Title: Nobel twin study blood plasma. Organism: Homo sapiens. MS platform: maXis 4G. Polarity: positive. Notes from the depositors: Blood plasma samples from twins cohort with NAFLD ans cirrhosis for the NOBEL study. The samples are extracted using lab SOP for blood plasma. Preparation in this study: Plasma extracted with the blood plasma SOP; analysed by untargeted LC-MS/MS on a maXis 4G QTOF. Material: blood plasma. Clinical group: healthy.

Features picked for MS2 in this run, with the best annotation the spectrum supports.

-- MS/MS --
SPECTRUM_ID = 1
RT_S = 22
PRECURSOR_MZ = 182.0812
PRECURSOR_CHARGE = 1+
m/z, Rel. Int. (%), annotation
119.049, 17, C8H7O+ (CH5NO2 lost)
123.043, 19, C7H7O2+ (C2H5NO lost)
136.075, 100, C8H10NO+ (CH2O2 lost)
137.058, 4, 
137.079, 6, 
138.064, 5, 
147.043, 8, C9H7O2+ (H2O + NH3 lost)
165.054, 46, C9H9O3+ (NH3 lost)
182.080, 31, C9H12NO3+ precursor
Result: Neutral formula C9H11NO3 ([M+H]+); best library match Tyrosine, SMILES O=C(O)C(N)Cc1ccc(O)cc1.

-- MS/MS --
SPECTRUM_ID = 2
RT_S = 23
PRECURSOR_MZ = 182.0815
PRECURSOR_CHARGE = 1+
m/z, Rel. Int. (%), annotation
91.053, 5, C7H7+ (C2H5NO3 lost)
119.049, 28, C8H7O+ (CH5NO2 lost)
123.044, 41, C7H7O2+ (C2H5NO lost)
136.076, 100, C8H10NO+ (CH2O2 lost)
137.080, 6, 
147.045, 10, C9H7O2+ (H2O + NH3 lost)
165.055, 73, C9H9O3+ (NH3 lost)
166.054, 8, 
182.081, 43, C9H12NO3+ precursor
Result: Level 2: Tyrosine | C9H11NO3 | [M+H]+ | NC(Cc1ccc(O)cc1)C(=O)O. Belongs to Organic acids and derivatives / Carboxylic acids and derivatives.

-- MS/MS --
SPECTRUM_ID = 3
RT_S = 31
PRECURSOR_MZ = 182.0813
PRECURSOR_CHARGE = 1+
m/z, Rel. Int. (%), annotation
91.054, 6, C7H7+ (C2H5NO3 lost)
119.050, 12, C8H7O+ (CH5NO2 lost)
123.044, 35, C7H7O2+ (C2H5NO lost)
136.076, 100, C8H10NO+ (CH2O2 lost)
141.958, 5, 
147.043, 13, C9H7O2+ (H2O + NH3 lost)
159.969, 5, 
165.055, 78, C9H9O3+ (NH3 lost)
166.058, 8, 
182.082, 39, C9H12NO3+ precursor
Result: Tyrosine, C9H11NO3, [M+H]+, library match (level 2). SMILES NC(Cc1ccc(O)cc1)C(=O)O

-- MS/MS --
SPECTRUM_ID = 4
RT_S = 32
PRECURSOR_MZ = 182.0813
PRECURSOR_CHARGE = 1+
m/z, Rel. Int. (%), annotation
91.054, 10, C7H7+ (C2H5NO3 lost)
97.969, 4, 
119.049, 15, C8H7O+ (CH5NO2 lost)
123.044, 34, C7H7O2+ (C2H5NO lost)
136.076, 100, C8H10NO+ (CH2O2 lost)
137.079, 5, 
147.043, 9, C9H7O2+ (H2O + NH3 lost)
165.055, 86, C9H9O3+ (NH3 lost)
166.056, 6, 
182.082, 39, C9H12NO3+ precursor
Result: The ion is C9H12NO3+. Class: Carboxylic acids and derivatives.

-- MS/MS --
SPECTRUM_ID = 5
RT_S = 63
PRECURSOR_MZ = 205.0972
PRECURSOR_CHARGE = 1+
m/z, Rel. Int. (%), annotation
84.960, 11, 
111.083, 5, 
118.064, 12, 
128.987, 6, 
142.065, 8, C10H8N+ (CH5NO2 lost)
144.081, 15, C10H10N+ (CH3NO2 lost)
146.060, 24, C9H8NO+ (C2H5NO lost)
160.075, 8, C10H10NO+ (CH3NO lost)
163.028, 10, 
170.061, 12, 
178.130, 4, 
188.071, 100, C11H10NO2+ (NH3 lost)
189.074, 16, 
205.096, 14, C11H13N2O2+ precursor
Result: C11H13N2O2+; most likely C11H12N2O2 as [M+H]+. No structure assigned.
Chance of each structure for C11H12N2O2 [M+H]+: Tryptophan, NC(Cc1c[nH]c2ccccc12)C(=O)O 0.26 | 2-(1H-indol-3-ylmethylamino)acetic acid, O=C(O)CNCc1c[nH]c2ccccc12 0.24 | not listed 0.50

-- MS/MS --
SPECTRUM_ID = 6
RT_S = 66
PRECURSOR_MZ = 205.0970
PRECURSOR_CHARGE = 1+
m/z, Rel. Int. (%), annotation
84.959, 5, 
118.065, 6, C8H8N+ (C3H5NO2 lost)
132.080, 6, C9H10N+ (C2H3NO2 lost)
144.080, 11, C10H10N+ (CH3NO2 lost)
146.059, 38, C9H8NO+ (C2H5NO lost)
147.065, 5, 
159.092, 5, C10H11N2+ (CH2O2 lost)
188.070, 100, C11H10NO2+ (NH3 lost)
189.074, 8, 
205.098, 15, C11H13N2O2+ precursor
Result: Level 3: C11H12N2O2 | [M+H]+ | Tryptophan or isomer | NC(Cc1c[nH]c2ccccc12)C(=O)O Alternative with the same formula: O=C(O)CNCc1c[nH]c2ccccc12.

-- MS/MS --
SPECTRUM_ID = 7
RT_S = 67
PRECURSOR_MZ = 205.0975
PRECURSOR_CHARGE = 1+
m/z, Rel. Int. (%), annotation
118.066, 13, C8H8N+ (C3H5NO2 lost)
132.080, 4, C9H10N+ (C2H3NO2 lost)
144.081, 10, C10H10N+ (CH3NO2 lost)
146.060, 26, C9H8NO+ (C2H5NO lost)
147.065, 7, 
188.071, 100, C11H10NO2+ (NH3 lost)
189.075, 6, 
205.094, 5, 
Result: C11H12N2O2, seen as [M+H]+. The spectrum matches Tryptophan, NC(Cc1c[nH]c2ccccc12)C(=O)O (MSI level 2). The spectrum does not separate it from O=C(O)CNCc1c[nH]c2ccccc12.

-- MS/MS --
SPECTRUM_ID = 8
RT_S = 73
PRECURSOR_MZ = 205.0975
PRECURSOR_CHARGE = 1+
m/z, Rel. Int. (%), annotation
118.066, 14, 
132.081, 5, C9H10N+ (C2H3NO2 lost)
142.064, 4, 
143.074, 5, 
144.082, 10, 
146.061, 49, C9H8NO+ (C2H5NO lost)
147.064, 7, 
159.092, 9, C10H11N2+ (CH2O2 lost)
170.060, 5, C11H8NO+ (H2O + NH3 lost)
188.071, 100, C11H10NO2+ (NH3 lost)
189.074, 13, 
205.095, 7, C11H13N2O2+ precursor
Result: C11H12N2O2, seen as [M+H]+. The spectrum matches Tryptophan, NC(Cc1c[nH]c2ccccc12)C(=O)O (MSI level 2). Could also be O=C(O)CNCc1c[nH]c2ccccc12. (Indoles and derivatives)

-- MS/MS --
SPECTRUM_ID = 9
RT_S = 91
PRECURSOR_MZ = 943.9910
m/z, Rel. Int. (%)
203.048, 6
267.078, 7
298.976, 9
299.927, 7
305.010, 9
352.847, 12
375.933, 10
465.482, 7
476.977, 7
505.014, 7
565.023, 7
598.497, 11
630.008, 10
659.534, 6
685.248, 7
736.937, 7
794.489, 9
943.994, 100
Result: No annotation.

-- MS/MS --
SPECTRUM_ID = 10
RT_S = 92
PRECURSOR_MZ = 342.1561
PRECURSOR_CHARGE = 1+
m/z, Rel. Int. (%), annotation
97.100, 7, 
98.975, 9, 
110.071, 100, C5H8N3+
111.072, 7, 
115.076, 6, C6H11O2+
116.962, 15, 
130.066, 10, C9H8N+
138.065, 38, C6H8N3O+
169.076, 9, C11H9N2+
195.133, 8, 
199.971, 9, 
246.222, 8, 
253.013, 9, 
261.988, 7, 
285.037, 9, 
296.156, 27, 
324.151, 15, 
342.158, 82, C17H20N5O3+ precursor
Result: The ion is C17H20N5O3+. Class: Carboxylic acids and derivatives.

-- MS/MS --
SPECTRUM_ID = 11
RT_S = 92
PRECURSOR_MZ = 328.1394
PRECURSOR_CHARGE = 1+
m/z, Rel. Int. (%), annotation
112.039, 17, C5H6NO2+
120.081, 42, C8H10N+
129.071, 8, 
129.101, 8, 
132.081, 17, C9H10N+
154.128, 7, 
159.044, 7, C10H7O2+
197.073, 10, 
210.880, 8, 
215.047, 9, 
222.130, 7, 
244.098, 18, 
264.065, 9, 
264.130, 27, 
265.122, 12, 
292.116, 18, 
310.129, 100, C15H20NO6+ (H2O lost)
311.130, 12, 
Result: The ion is C15H22NO7+.

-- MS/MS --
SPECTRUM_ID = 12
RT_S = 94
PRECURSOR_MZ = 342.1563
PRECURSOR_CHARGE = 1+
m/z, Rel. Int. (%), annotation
83.062, 13, 
110.071, 100, C5H8N3+
131.082, 7, C5H11N2O2+
137.029, 10, 
138.065, 19, 
156.077, 10, C6H10N3O2+
169.077, 13, C11H9N2+
172.962, 7, 
189.076, 7, 
205.099, 12, 
221.025, 8, 
226.771, 6, 
268.093, 8, 
296.133, 7, 
299.044, 8, 
324.148, 16, 
331.216, 7, 
342.157, 72, C17H20N5O3+ precursor
Result: The ion is C17H20N5O3+.

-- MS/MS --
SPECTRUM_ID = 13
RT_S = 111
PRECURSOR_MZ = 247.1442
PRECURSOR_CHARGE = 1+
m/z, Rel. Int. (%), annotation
94.983, 7, 
114.967, 6, 
118.065, 6, C8H8N+
142.065, 9, C10H8N+
144.080, 21, C10H10N+
144.999, 8, 
146.060, 43, C9H8NO+
147.063, 7, 
159.012, 7, 
163.979, 6, 
175.003, 7, 
177.013, 6, 
188.071, 100, C11H10NO2+ (C3H9N lost)
189.072, 20, 
199.096, 8, 
204.140, 7, 
209.956, 6, 
237.816, 9, 
Result: The ion is C14H19N2O2+.

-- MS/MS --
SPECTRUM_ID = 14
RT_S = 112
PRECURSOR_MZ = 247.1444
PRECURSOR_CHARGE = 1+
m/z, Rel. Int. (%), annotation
84.958, 15, 
115.055, 11, C9H7+
135.054, 6, 
139.003, 7, 
142.065, 7, C10H8N+
144.080, 8, 
145.082, 6, 
146.060, 78, C9H8NO+
157.018, 10, 
158.057, 6, 
170.065, 7, 
178.997, 6, 
188.019, 6, 
188.071, 100, C11H10NO2+ (C3H9N lost)
189.074, 44, 
204.957, 7, 
228.162, 7, 
247.142, 24, C14H19N2O2+ precursor
Result: The ion is C14H19N2O2+.

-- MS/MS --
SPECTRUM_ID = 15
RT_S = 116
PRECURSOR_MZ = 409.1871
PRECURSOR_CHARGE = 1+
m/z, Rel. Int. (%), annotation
118.063, 8, 
144.082, 8, 
146.060, 24, C9H8NO+
188.071, 100, C11H10NO2+
189.072, 13, 
205.097, 65, C11H13N2O2+
206.101, 4, 
227.078, 11, 
Result: The ion is C22H25N4O4+. Class: Indoles and derivatives.

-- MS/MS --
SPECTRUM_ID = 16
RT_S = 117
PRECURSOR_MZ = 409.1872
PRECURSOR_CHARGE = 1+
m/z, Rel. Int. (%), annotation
118.064, 5, C8H8N+
144.082, 6, 
146.061, 28, C9H8NO+
159.093, 5, 
188.071, 100, C11H10NO2+
189.074, 13, 
205.098, 80, C11H13N2O2+
206.101, 7, 
Result: The ion is C22H25N4O4+. Class: Indoles and derivatives.

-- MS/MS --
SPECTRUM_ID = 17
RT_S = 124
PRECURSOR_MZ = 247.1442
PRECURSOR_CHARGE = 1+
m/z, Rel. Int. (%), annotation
85.029, 19, 
109.061, 5, 
118.068, 15, 
118.944, 6, 
136.077, 5, 
143.075, 11, 
144.083, 28, 
145.085, 6, 
146.061, 50, C9H8NO+
147.063, 6, 
155.065, 5, 
157.009, 5, 
158.006, 5, 
166.055, 5, 
170.085, 5, 
188.070, 100, C11H10NO2+ (C3H9N lost)
189.072, 19, 
247.142, 17, C14H19N2O2+ precursor
Result: The ion is C14H19N2O2+.

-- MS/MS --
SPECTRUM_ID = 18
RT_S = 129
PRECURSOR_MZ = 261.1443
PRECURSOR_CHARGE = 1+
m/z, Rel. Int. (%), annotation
84.044, 44, C4H6NO+
86.096, 60, C5H12N+
87.098, 4, 
130.049, 23, C5H8NO3+
132.102, 100, C6H14NO2+
133.105, 4, 
142.048, 6, 
169.086, 9, C9H13O3+ (C2H8N2O2 lost)
198.113, 21, C10H16NO3+ (CH5NO2 lost)
243.134, 4, C11H19N2O4+ (H2O lost)
244.119, 32, 
245.121, 8, 
261.144, 66, C11H21N2O5+ precursor
Result: C11H20N2O5, seen as [M+H]+. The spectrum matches gamma-Glutamylleucine, CC(C)CC(N=C(O)CCC(N)C(=O)O)C(=O)O (MSI level 2). No standard was run, so an isomer is possible. Compound class: Carboxylic acids and derivatives.

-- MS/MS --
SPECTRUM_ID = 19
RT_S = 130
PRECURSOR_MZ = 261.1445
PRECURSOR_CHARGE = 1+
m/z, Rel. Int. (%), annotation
84.045, 31, C4H6NO+
86.096, 64, C5H12N+
130.049, 21, 
132.102, 100, C6H14NO2+
133.105, 13, 
142.050, 6, C6H8NO3+
169.086, 5, C9H13O3+ (C2H8N2O2 lost)
198.113, 22, C10H16NO3+ (CH5NO2 lost)
243.133, 4, C11H19N2O4+ (H2O lost)
244.120, 25, 
245.118, 5, 
261.145, 87, C11H21N2O5+ precursor
Result: C11H20N2O5, seen as [M+H]+. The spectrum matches gamma-Glutamylleucine, CC(C)CC(N=C(O)CCC(N)C(=O)O)C(=O)O (MSI level 2). No standard was run, so an isomer is possible. Class: Carboxylic acids and derivatives.

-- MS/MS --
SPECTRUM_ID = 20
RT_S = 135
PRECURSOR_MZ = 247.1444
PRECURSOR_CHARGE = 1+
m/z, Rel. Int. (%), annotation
85.029, 14, C4H5O2+
118.065, 22, C8H8N+
144.080, 9, C10H10N+
146.060, 26, C9H8NO+
147.065, 4, 
170.062, 10, 
187.095, 7, 
188.071, 100, C11H10NO2+ (C3H9N lost)
189.074, 24, 
247.145, 22, C14H19N2O2+ precursor
Result: The ion is C14H19N2O2+.

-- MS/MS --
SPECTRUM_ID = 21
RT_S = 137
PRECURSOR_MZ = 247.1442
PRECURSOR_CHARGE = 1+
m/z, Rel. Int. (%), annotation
85.029, 8, C4H5O2+
118.066, 16, C8H8N+
144.080, 8, C10H10N+
146.060, 34, C9H8NO+
188.071, 100, C11H10NO2+ (C3H9N lost)
189.074, 16, 
247.141, 17, C14H19N2O2+ precursor
Result: The ion is C14H19N2O2+. Class: Carboxylic acids and derivatives.

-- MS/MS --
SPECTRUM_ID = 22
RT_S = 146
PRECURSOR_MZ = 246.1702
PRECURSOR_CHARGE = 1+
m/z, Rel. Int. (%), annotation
85.028, 38, C4H5O2+
86.030, 13, 
86.094, 12, 
116.067, 5, 
117.901, 4, 
123.045, 5, C7H7O2+
139.073, 4, 
146.058, 7, 
159.968, 4, 
168.089, 4, 
181.007, 4, 
185.009, 4, 
187.097, 18, C9H15O4+ (C3H9N lost)
188.086, 4, 
196.236, 4, 
205.988, 5, 
233.089, 4, 
246.170, 100, C12H24NO4+ precursor
Result: The ion is C12H24NO4+.

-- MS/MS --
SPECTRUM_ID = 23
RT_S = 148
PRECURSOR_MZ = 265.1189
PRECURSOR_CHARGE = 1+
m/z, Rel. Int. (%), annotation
84.045, 8, C4H6NO+
91.054, 12, C7H7+ benzyl/tropylium
129.066, 9, C5H9N2O2+
130.050, 100, C5H8NO3+ from *C(CCC(N)=O)C(=O)O
131.054, 4, 
136.075, 11, C8H10NO+ from *NC(=O)Cc1ccccc1
147.075, 9, 
265.120, 9, C13H17N2O4+ precursor
Result: Neutral formula C13H16N2O4 ([M+H]+); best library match Phenylacetylglutamine, SMILES NC(=O)CCC(NC(=O)Cc1ccccc1)C(=O)O. Class: Organic acids and derivatives / Carboxylic acids and derivatives.

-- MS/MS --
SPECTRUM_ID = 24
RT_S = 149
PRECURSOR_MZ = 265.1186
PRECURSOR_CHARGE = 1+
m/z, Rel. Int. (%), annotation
84.045, 15, C4H6NO+
91.054, 15, C7H7+ benzyl/tropylium
129.065, 7, C5H9N2O2+
130.050, 100, C5H8NO3+ from *C(CCC(N)=O)C(=O)O
131.051, 6, 
136.076, 13, C8H10NO+ from *NC(=O)Cc1ccccc1
147.079, 9, 
247.109, 4, 
265.119, 12, C13H17N2O4+ precursor
Result: Level 2: Phenylacetylglutamine | C13H16N2O4 | [M+H]+ | NC(=O)CCC(NC(=O)Cc1ccccc1)C(=O)O. Class: Carboxylic acids and derivatives.

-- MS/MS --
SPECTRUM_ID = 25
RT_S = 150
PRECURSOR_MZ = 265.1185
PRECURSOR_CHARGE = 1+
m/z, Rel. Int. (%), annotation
83.060, 4, C4H7N2+
84.044, 16, C4H6NO+
91.054, 8, C7H7+ benzyl/tropylium
129.065, 9, C5H9N2O2+
130.050, 100, C5H8NO3+ from *C(CCC(N)=O)C(=O)O
131.052, 6, 
136.076, 16, C8H10NO+ from *NC(=O)Cc1ccccc1
147.078, 15, 
247.109, 4, 
265.118, 10, C13H17N2O4+ precursor
Result: C13H16N2O4, seen as [M+H]+. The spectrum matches Phenylacetylglutamine, NC(=O)CCC(NC(=O)Cc1ccccc1)C(=O)O (MSI level 2). Belongs to Organic acids and derivatives / Carboxylic acids and derivatives.

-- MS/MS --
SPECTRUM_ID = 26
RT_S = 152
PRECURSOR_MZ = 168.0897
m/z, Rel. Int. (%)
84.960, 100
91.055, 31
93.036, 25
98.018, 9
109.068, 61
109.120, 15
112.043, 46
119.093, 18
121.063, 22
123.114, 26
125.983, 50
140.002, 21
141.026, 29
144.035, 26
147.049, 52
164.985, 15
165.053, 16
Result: Unassigned.

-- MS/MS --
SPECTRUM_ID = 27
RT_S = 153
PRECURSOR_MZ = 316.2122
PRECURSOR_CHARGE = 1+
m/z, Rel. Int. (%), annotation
81.069, 2, C6H9+
84.081, 2, C5H10N+
102.091, 36, C5H12NO+
103.094, 2, 
115.038, 2, C5H7O3+
123.117, 10, C9H15+
128.106, 2, C7H14NO+
171.098, 3, 
184.170, 3, C11H22NO+
316.213, 100, C16H30NO5+ precursor
Result: C16H30NO5+; most likely C16H29NO5 as [M+H]+. No structure assigned. Class: Fatty Acyls.
Chance of each structure for C16H29NO5 [M+H]+: COC(=O)CCC(=O)OCCN1C(C)(C)CC(O)CC1(C)C 0.10 | CC1(C)CC(OC(=O)CCCC(=O)O)CC(C)(C)N1CCO (in silico) 0.03 | COC(=O)CCC(=O)OC1CC(C)(C)N(CCO)C(C)(C)C1 (in silico) 0.03 | not listed 0.84

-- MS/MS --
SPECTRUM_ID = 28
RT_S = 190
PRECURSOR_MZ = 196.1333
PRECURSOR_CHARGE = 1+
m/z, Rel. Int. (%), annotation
109.065, 27, C7H9O+ (C4H9NO lost)
109.101, 13, C8H13+ (C3H5NO2 lost)
136.115, 6, 
137.096, 64, C9H13O+ (C2H5NO lost)
154.122, 100, C9H16NO+ (C2H2O lost)
155.124, 13, 
178.122, 8, C11H16NO+ (H2O lost)
196.134, 46, C11H18NO2+ precursor
Result: The ion is C11H18NO2+.

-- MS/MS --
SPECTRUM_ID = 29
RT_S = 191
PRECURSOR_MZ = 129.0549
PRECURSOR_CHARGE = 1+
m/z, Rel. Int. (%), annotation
83.048, 6, C5H7O+ (CH2O2 lost)
84.090, 5, 
84.958, 5, 
88.992, 5, 
101.019, 5, 
101.059, 100, C5H9O2+ (CO lost)
111.043, 7, C6H7O2+ (H2O lost)
127.032, 5, 
129.054, 12, C6H9O3+ precursor
Result: The ion is C6H9O3+.
Chance of each structure for C6H10O4 [M+H-H2O]+: Monomethyl glutaric acid, COC(=O)CCCC(=O)O 0.27 | adipic acid, O=C(O)CCCCC(=O)O 0.09 | 2-Methylglutaric acid, CC(CCC(=O)O)C(=O)O 0.04 | not listed 0.60
